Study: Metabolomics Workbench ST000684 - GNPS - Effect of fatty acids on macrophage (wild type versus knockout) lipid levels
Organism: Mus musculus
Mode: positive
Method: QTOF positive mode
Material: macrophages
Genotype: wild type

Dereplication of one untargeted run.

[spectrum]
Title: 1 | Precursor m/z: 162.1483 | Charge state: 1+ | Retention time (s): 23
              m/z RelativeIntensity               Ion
         162.1479               100 C8H20NO2+ (precursor)
         102.0913                54 C5H12NO+ (C3H8O lost)
          58.0672                11
          59.0750                 8
          60.0825                 3
         120.9661                 2
          61.0320                 1
         120.1007                 1
Annotation: Composition C8H20NO2+; not identified further.
Possible structures for C8H20NO2 [M]+ (probability): 14% CCCOC(O)C[N+](C)(C)C (in silico); 7% CC(C)OC(O)C[N+](C)(C)C (in silico); 4% 2,4-dihydroxypentyl(trimethyl)azanium, CC(O)CC(O)C[N+](C)(C)C; 75% none of these

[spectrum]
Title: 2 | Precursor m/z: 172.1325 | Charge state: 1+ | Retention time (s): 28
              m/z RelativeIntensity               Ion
         172.1326               100 C9H18NO2+ (precursor)
         112.0752                64 C6H10NO+ (C3H8O lost)
         154.1221                26 C9H16NO+ (H2O lost)
         155.1054                16 C9H15O2+ (NH3 lost)
          67.0552                12 C5H7+ (C4H11NO2 lost)
         113.0599                10 C6H9O2+ (C3H9N lost)
          69.0709                 8 C5H9+ (C4H9NO2 lost)
          83.0389                 7
          58.0687                 7
         100.1109                 6 C6H14N+ (C3H4O2 lost)
Annotation: Composition C9H18NO2+; not identified further.

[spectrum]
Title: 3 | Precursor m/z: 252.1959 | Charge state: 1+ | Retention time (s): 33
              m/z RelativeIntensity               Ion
         252.1944               100 C15H26NO2+ (precursor)
         234.1845                28 C15H24NO+ (H2O lost)
          80.0508                22
         235.1671                14
         190.1584                12 C13H20N+ (C2H6O2 lost)
          98.0601                12 C5H8NO+ (C10H18O lost)
         208.1685                 8 C13H22NO+ (C2H4O lost)
          82.0662                 4 C5H8N+ (C10H18O2 lost)
         179.1056                 2 C11H15O2+ (C4H11N lost)
         164.1375                 2
Annotation: Composition C15H26NO2+; not identified further.

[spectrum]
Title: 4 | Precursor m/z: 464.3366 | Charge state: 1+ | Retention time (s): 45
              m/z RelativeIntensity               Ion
         447.3111               100 C27H43O5+ (NH3 lost)
         429.3000                60 C27H41O4+ (H2O + NH3 lost)
          88.1127                51
         383.2943                36 C26H39O2+ (CH7NO3 lost)
         401.3055                19 C26H41O3+ (CH5NO2 lost)
         411.2905                19 C27H39O3+ (2 H2O + NH3 lost)
         291.2314                15 C19H31O2+ (C8H15NO3 lost)
          89.1157                13
         301.2173                 8 C20H29O2+ (C7H17NO3 lost)
         365.2837                 7 C26H37O+ (CH9NO4 lost)
Annotation: Composition C27H46NO5+; not identified further.

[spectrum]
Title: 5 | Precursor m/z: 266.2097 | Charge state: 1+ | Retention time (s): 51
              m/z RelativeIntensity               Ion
         266.2115               100 C16H28NO2+ (precursor)
         224.1641                26 C13H22NO2+ (C3H6 lost)
         178.1586                12 C12H20N+ (C4H8O2 lost)
         206.1530                11 C13H20NO+ (C3H8O lost)
         136.0748                 9 C8H10NO+ (C8H18O lost)
         164.0731                 5
         118.0654                 3 C8H8N+ (C8H20O2 lost)
         231.1207                 3
         224.1284                 3
          94.0643                 3 C6H8N+ (C10H20O2 lost)
Annotation: Composition C16H28NO2+; not identified further.

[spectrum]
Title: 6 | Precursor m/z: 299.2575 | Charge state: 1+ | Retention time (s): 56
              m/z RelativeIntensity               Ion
         281.2456               100 C18H33O2+ (H2O lost)
         299.2594                39 C18H35O3+ (precursor)
         187.0016                23
         267.1940                22
         130.9385                20
         263.2373                18 C18H31O+ (2 H2O lost)
         109.1011                14 C8H13+ (C10H22O3 lost)
         245.2274                13 C18H29+ (3 H2O lost)
         239.1989                12 C15H27O2+ (C3H8O lost)
         239.1276                 9
Annotation: Composition C18H35O3+; not identified further.
Possible structures for C18H34O3 [M+H]+ (probability): 30% FA 18:1+1O, CCCCCCCCC1OC1CCCCCCCC(=O)O; 4% 9-Oxooctadecanoic acid, CCCCCCCCCC(=O)CCCCCCCC(=O)O; 4% 10-Oxooctadecanoic acid, CCCCCCCCC(=O)CCCCCCCCC(=O)O; 62% none of these

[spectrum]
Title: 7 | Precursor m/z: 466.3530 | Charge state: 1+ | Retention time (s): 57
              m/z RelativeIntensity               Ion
         449.3249               100 C27H45O5+ (NH3 lost)
         431.3148                69 C27H43O4+ (H2O + NH3 lost)
         466.3518                45 C27H48NO5+ (precursor)
         385.3088                40 C26H41O2+ (CH7NO3 lost)
         403.3220                21 C26H43O3+ (CH5NO2 lost)
         413.3069                21 C27H41O3+ (2 H2O + NH3 lost)
         303.2306                19 C20H31O2+ (C7H17NO3 lost)
         275.2344                15
         293.2452                12 C19H33O2+ (C8H15NO3 lost)
         367.3007                 9 C26H39O+ (CH9NO4 lost)
Annotation: C27H48NO5+; most likely C27H44O5 as [M+NH4]+. No structure assigned.

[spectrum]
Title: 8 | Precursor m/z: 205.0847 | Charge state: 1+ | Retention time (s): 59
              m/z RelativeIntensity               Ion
         149.0228               100 C8H5O3+ (C4H8 lost)
         121.0258                13
         163.9668                 5
         145.0558                 5
          93.0348                 3
          65.0416                 3
          57.0705                 3
         188.0866                 3
         118.0860                 2
         205.0821                 2
Annotation: Composition C12H13O3+; not identified further. Class: Benzene and substituted derivatives.
